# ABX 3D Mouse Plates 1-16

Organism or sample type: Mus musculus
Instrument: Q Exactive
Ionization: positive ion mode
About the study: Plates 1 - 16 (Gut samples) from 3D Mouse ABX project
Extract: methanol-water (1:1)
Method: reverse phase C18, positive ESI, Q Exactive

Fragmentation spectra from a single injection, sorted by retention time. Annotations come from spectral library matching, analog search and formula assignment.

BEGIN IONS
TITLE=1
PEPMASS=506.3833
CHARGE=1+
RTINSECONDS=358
86.097 75 C5H12N+
104.107 23 C5H14NO+
107.085 9 C8H11+
109.102 8 C8H13+
121.102 7 C9H13+
131.086 7 C10H11+
132.102 100 C6H14NO2+
133.101 8 C10H13+
135.117 9 C10H15+
153.929 7
157.849 6
157.929 6
215.180 8 C16H23+
321.258 26
330.150 6
339.270 35
470.364 69 C30H48NO3+
471.367 8
END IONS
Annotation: Likely formula C30H51NO5 ([M+H]+, ion C30H52NO5+). (p = 0.95).
Candidates for C30H51NO5 [M+H]+, with the chance of each: leucinodeoxycholic acid, CC(C)CC(NC(=O)CCC(C)C1CCC2C3CCC4CC(O)CCC4(C)C3CC(O)C12C)C(=O)O (0.49) | Ile-DCA, CCC(C)C(NC(=O)CCC(C)C1CCC2C3CCC4CC(O)CCC4(C)C3CC(O)C12C)C(=O)O (0.11) | Leucine conjugated chenodeoxycholic acid, CC(C)CC(NC(=O)CCC(C)C1CCC2C3C(O)CC4CC(O)CCC4(C)C3CCC12C)C(=O)O (0.03) | other (0.37)

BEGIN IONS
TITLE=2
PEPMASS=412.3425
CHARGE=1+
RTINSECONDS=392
69.070 9 C5H9+
81.070 7 C6H9+
85.028 5 C4H5O2+
86.097 100 C5H12N+
95.085 6 C7H11+
107.085 6 C8H11+
109.856 5
121.101 10 C9H13+
132.102 56 C6H14NO2+
143.859 7
145.061 24
177.092 6 C11H13O2+
191.107 7 C12H15O2+
196.096 6 C10H14NO3+
211.888 5
END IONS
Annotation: The ion is C24H46NO4+. Likely class: Carboxylic acids and derivatives. (p = 1.00)

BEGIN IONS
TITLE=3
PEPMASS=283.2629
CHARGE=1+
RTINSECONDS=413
55.055 42 C4H7+
57.070 90 C4H9+
67.055 32 C5H7+
69.070 100 C5H9+
71.086 72 C5H11+
81.070 82 C6H9+
83.086 87 C6H11+
85.102 43 C6H13+
95.086 74 C7H11+
97.101 60 C7H13+
109.102 39 C8H13+
121.102 48 C9H13+
135.117 48 C10H15+
149.133 45 C11H17+
208.883 36
231.900 68
236.878 40
247.243 53 C18H31+
END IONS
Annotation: [M+H]+ of C18H34O2. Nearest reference: FA 18:1; the fit is partial.

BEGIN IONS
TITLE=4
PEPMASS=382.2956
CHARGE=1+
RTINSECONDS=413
56.050 4 C3H6N+
67.055 5 C5H7+
74.060 35 C3H8NO+
78.030 3
81.070 6 C6H9+
95.086 5 C7H11+
102.055 49 C4H8NO2+
107.086 3 C8H11+
109.101 4 C8H13+
120.066 100 C4H10NO3+
151.076 3
161.133 4
176.986 4
191.001 7
191.107 4
322.213 6
340.225 17
358.238 5
END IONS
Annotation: Level 3: related to FA 17:1 amide of threonine, with +C (+12.0000 Da). Formula C22H39NO4, [M+H]+. The scaffold is a hypothesis.

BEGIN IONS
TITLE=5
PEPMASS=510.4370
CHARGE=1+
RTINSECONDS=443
89.060 100
133.086 58
177.113 12
198.883 6
283.175 51 C12H27O7+
329.352 7
461.030 7
END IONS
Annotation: Likely formula C27H56O7 ([M+NH4]+, ion C27H60NO7+). (p = 0.94).
Candidates for C27H56O7 [M+NH4]+, with the chance of each: CCCCCCCCCCCCCCCOCCOCCOCCOCCOCCOCCO (0.50) | other (0.50)

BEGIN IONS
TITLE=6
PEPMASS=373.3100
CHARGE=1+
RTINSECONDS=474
81.070 74 C6H9+
93.070 26 C7H9+
95.086 84 C7H11+
107.086 50 C8H11+
109.101 58 C8H13+
121.101 74 C9H13+
123.117 21 C9H15+
133.101 21 C10H13+
135.117 100 C10H15+
147.117 26 C11H15+
149.133 74 C11H17+
161.132 20 C12H17+
163.148 36 C12H19+
177.127 36 C12H17O+
177.163 21 C13H21+
189.164 25 C14H21+
332.174 20
373.310 87 C25H41O2+ (precursor)
END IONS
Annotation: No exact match. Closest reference: Lithocholic acid, CC(CCC(=O)O)C1CCC2C3CCC4CC(O)CCC4(C)C3CCC12C ([M+H-H2O]+ 359.2945), shifted by +14.0157 (+CH2). Ion formula C25H41O2+. Most simply one more CH2 (methylated form or homolog), position undetermined.
